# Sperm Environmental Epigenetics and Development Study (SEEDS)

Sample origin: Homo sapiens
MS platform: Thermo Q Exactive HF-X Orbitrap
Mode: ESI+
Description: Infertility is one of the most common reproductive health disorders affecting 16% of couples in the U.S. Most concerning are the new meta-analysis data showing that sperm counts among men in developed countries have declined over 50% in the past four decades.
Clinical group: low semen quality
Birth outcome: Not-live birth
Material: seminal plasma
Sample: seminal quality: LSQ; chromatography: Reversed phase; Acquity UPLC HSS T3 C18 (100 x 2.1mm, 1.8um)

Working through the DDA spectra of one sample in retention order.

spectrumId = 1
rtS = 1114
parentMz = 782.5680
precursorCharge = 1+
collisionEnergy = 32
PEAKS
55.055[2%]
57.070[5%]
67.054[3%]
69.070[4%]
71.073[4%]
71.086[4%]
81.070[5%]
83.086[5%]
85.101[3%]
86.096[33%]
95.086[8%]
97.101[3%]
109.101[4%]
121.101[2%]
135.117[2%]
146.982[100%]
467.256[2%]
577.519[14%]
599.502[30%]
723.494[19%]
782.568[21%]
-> Composition C42H82NNaO8P+; not identified further. Class: Glycerophospholipids. Confidence 1.00.
Peak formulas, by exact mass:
57.070 = C4H9+
69.070 = C5H9+
71.086 = C5H11+
81.070 = C6H9+
83.086 = C6H11+
86.096 = C5H12N+
95.086 = C7H11+
109.101 = C8H13+
146.982 = C2H5NaO4P+
577.519 = C37H69O4+
599.502 = C37H68NaO4+
723.494 = C39H73NaO8P+
782.568 = C42H82NNaO8P+ (precursor)

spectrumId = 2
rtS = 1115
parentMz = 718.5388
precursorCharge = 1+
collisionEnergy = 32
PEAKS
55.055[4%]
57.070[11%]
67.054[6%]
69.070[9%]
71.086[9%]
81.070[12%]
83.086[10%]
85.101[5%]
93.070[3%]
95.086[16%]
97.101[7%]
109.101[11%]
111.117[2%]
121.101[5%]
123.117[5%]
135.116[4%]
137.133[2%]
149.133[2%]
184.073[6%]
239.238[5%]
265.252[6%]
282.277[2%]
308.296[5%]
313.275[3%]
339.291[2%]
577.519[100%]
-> Composition C39H77NO8P+; not identified further. Class: Glycerophospholipids. Confidence 1.00.
Peak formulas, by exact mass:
57.070 = C4H9+
67.054 = C5H7+
69.070 = C5H9+
71.086 = C5H11+
81.070 = C6H9+
83.086 = C6H11+
85.101 = C6H13+
95.086 = C7H11+
97.101 = C7H13+
109.101 = C8H13+
121.101 = C9H13+
123.117 = C9H15+
135.116 = C10H15+
184.073 = C5H15NO4P+
265.252 = C18H33O+
308.296 = C20H38NO+
577.519 = C37H69O4+

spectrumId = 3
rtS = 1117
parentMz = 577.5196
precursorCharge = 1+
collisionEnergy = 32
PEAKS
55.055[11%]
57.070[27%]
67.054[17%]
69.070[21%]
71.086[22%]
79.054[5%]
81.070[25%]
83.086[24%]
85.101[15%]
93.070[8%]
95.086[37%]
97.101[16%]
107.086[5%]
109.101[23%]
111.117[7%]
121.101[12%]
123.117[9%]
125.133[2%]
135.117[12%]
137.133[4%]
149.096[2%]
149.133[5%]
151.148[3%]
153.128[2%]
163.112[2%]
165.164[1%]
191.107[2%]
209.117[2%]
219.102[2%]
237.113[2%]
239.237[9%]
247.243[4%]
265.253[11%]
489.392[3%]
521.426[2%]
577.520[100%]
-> Composition C37H69O4+; not identified further. Confidence 1.00. Possibly an in-source product of 2.
Peak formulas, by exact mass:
55.055 = C4H7+
57.070 = C4H9+
67.054 = C5H7+
69.070 = C5H9+
71.086 = C5H11+
79.054 = C6H7+
81.070 = C6H9+
83.086 = C6H11+
85.101 = C6H13+
93.070 = C7H9+
95.086 = C7H11+
97.101 = C7H13+
107.086 = C8H11+
109.101 = C8H13+
111.117 = C8H15+
121.101 = C9H13+
123.117 = C9H15+
125.133 = C9H17+
135.117 = C10H15+
137.133 = C10H17+
149.096 = C10H13O+
149.133 = C11H17+
151.148 = C11H19+
153.128 = C10H17O+
163.112 = C11H15O+
191.107 = C12H15O2+
209.117 = C12H17O3+
239.237 = C16H31O+
247.243 = C18H31+
265.253 = C18H33O+
577.520 = C37H69O4+ (precursor)

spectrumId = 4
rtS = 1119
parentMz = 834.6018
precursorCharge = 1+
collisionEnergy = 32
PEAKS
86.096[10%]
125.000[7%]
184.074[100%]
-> Lipid: PC 40:6 (C48H84NO8P, [M+H]+). Only the total of carbons and double bonds is known.
Peak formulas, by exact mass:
86.096 = C5H12N+
125.000 = C2H6O4P+
184.074 = C5H15NO4P+

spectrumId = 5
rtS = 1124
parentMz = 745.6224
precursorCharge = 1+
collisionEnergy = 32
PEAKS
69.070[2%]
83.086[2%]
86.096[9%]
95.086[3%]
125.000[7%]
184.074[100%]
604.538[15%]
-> [M+H]+ of SM 37:1;O2, C42H85N2O6P (rule-based lipid annotation).
Peak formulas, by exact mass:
86.096 = C5H12N+
125.000 = C2H6O4P+
184.074 = C5H15NO4P+

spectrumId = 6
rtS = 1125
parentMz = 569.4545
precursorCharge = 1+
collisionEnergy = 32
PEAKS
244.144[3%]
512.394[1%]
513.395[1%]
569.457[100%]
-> Composition C35H62NaO4+; not identified further. This ion alone may not settle the call. Confidence 0.97.
Peak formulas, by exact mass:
244.144 = C14H21NaO2+•
569.457 = C35H62NaO4+ (precursor)

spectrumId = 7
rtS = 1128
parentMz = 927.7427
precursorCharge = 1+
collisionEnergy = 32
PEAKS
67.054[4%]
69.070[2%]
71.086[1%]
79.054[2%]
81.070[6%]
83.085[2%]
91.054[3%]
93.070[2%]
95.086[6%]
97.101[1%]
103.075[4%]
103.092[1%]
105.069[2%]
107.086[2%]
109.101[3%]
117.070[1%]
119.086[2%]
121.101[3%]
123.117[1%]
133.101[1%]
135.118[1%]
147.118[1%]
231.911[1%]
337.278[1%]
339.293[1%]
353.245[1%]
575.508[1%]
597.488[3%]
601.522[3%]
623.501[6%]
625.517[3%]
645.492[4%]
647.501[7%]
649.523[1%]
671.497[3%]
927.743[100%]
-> Ion C59H100NaO6+, likely [M+Na]+ of C59H100O6; structure open. Class: Glycerolipids. Confidence 0.91.
Peak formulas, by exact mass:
67.054 = C5H7+
69.070 = C5H9+
71.086 = C5H11+
79.054 = C6H7+
81.070 = C6H9+
83.085 = C6H11+
91.054 = C7H7+
93.070 = C7H9+
95.086 = C7H11+
97.101 = C7H13+
103.075 = C5H11O2+
105.069 = C8H9+
107.086 = C8H11+
109.101 = C8H13+
117.070 = C9H9+
119.086 = C9H11+
121.101 = C9H13+
123.117 = C9H15+
133.101 = C10H13+
135.118 = C10H15+
147.118 = C11H15+
353.245 = C22H34NaO2+
623.501 = C39H68NaO4+
647.501 = C41H68NaO4+
927.743 = C59H100NaO6+ (precursor)

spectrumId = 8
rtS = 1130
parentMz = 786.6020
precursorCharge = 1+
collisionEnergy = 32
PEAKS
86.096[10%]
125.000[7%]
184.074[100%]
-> Composition C44H85NO8P+; not identified further. Confidence 1.00.
Peak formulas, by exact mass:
86.096 = C5H12N+
125.000 = C2H6O4P+
184.074 = C5H15NO4P+

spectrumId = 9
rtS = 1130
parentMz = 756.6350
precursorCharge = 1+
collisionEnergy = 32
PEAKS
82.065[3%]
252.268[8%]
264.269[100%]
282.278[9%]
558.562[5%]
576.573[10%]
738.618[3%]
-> Lipid: HexCer 18:1;O2/20:0 (C44H85NO8, [M+H]+).
Peak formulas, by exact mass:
252.268 = C17H34N+
264.269 = C18H34N+
558.562 = C38H72NO+
576.573 = C38H74NO2+

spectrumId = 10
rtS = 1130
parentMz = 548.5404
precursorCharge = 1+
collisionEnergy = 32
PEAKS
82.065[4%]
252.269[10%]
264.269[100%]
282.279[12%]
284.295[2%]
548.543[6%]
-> Level 3: Cer 18:1;O2/18:0 | C36H71NO3 | [M+H-H2O]+.
Peak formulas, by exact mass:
82.065 = C5H8N+
252.269 = C17H34N+
264.269 = C18H34N+
282.279 = C18H36NO+
548.543 = C36H70NO2+ (precursor)

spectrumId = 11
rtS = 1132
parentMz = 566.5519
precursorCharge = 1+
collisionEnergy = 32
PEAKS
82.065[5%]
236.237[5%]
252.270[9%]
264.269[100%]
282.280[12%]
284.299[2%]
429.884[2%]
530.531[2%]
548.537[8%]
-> [M+H]+ of Cer 18:1;O2/18:0, C36H71NO3 (rule-based lipid annotation).
Peak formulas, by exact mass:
82.065 = C5H8N+
236.237 = C16H30N+
252.270 = C17H34N+
264.269 = C18H34N+
282.280 = C18H36NO+

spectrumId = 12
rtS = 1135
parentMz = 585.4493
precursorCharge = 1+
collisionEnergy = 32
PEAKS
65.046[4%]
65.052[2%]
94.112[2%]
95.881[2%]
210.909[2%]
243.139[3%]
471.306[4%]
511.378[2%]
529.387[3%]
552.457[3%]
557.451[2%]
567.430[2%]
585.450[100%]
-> Not annotated.

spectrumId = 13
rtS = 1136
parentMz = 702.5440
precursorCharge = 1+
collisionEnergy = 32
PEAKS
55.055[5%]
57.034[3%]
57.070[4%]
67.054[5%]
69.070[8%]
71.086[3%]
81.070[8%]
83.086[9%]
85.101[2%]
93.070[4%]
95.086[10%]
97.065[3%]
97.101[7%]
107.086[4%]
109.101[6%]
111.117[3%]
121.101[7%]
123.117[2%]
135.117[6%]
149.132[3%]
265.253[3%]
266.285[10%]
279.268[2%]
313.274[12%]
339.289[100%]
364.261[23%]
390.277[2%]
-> Composition C39H77NO7P+; not identified further. Class: Glycerophospholipids. Confidence 1.00.
Peak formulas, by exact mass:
55.055 = C4H7+
57.070 = C4H9+
67.054 = C5H7+
69.070 = C5H9+
81.070 = C6H9+
83.086 = C6H11+
93.070 = C7H9+
95.086 = C7H11+
97.101 = C7H13+
109.101 = C8H13+
121.101 = C9H13+
135.117 = C10H15+
266.285 = C18H36N+
313.274 = C19H37O3+
339.289 = C21H39O3+
364.261 = C18H39NO4P+

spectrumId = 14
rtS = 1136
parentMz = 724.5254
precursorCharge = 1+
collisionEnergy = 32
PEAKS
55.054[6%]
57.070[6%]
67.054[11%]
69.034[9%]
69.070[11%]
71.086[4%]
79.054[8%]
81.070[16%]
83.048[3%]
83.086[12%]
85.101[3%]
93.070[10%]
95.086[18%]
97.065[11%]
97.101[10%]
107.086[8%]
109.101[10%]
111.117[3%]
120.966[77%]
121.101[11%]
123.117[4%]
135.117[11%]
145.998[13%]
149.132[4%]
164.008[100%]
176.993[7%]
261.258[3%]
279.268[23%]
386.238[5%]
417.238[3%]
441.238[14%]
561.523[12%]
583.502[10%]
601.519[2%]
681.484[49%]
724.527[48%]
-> Ion C39H76NNaO7P+, likely [M+Na]+ of C39H76NO7P; structure open. Class: Glycerophospholipids. Confidence 0.93.
Peak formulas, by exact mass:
55.054 = C4H7+
57.070 = C4H9+
67.054 = C5H7+
69.034 = C4H5O+
69.070 = C5H9+
71.086 = C5H11+
79.054 = C6H7+
81.070 = C6H9+
83.086 = C6H11+
93.070 = C7H9+
95.086 = C7H11+
97.065 = C6H9O+
97.101 = C7H13+
107.086 = C8H11+
109.101 = C8H13+
121.101 = C9H13+
123.117 = C9H15+
135.117 = C10H15+
145.998 = C2H6NNaO3P+
149.132 = C11H17+
164.008 = C2H8NNaO4P+
176.993 = C3H7NaO5P+
279.268 = C19H35O+
441.238 = C21H39NaO6P+
681.484 = C37H71NaO7P+
724.527 = C39H76NNaO7P+ (precursor)

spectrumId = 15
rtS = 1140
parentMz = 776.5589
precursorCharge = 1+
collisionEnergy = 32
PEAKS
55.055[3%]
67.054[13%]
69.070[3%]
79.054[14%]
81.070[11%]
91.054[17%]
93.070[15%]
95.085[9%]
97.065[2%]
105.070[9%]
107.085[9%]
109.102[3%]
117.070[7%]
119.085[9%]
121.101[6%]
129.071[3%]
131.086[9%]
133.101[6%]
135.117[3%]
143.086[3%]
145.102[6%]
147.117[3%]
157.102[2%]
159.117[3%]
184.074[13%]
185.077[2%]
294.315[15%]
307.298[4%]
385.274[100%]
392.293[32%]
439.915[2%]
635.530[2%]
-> Composition C45H79NO7P+; not identified further. Class: Glycerophospholipids. Confidence 1.00.
Peak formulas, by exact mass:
67.054 = C5H7+
79.054 = C6H7+
81.070 = C6H9+
91.054 = C7H7+
93.070 = C7H9+
95.085 = C7H11+
105.070 = C8H9+
107.085 = C8H11+
117.070 = C9H9+
119.085 = C9H11+
121.101 = C9H13+
131.086 = C10H11+
133.101 = C10H13+
145.102 = C11H13+
184.074 = C5H15NO4P+
294.315 = C20H40N+
385.274 = C25H37O3+
392.293 = C20H43NO4P+

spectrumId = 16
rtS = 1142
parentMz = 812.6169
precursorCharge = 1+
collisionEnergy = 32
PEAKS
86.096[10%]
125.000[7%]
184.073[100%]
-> Lipid PC 38:3 (C46H86NO8P, [M+H]+); chains and positions are not fixed. Confidence 0.98.
Peak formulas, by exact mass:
86.096 = C5H12N+
125.000 = C2H6O4P+
184.073 = C5H15NO4P+

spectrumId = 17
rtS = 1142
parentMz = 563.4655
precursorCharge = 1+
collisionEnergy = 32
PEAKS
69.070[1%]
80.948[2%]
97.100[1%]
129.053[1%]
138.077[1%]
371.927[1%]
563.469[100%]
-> Unknown.

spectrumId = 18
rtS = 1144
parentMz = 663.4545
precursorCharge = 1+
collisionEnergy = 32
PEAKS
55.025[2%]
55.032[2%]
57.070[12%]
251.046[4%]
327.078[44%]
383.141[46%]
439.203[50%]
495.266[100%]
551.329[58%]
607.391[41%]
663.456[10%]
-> Composition C42H64O4P+; not identified further. Confidence 1.00.
Peak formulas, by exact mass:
57.070 = C4H9+
327.078 = C18H16O4P+
383.141 = C22H24O4P+
439.203 = C26H32O4P+
495.266 = C30H40O4P+
551.329 = C34H48O4P+
607.391 = C38H56O4P+
663.456 = C42H64O4P+ (precursor)
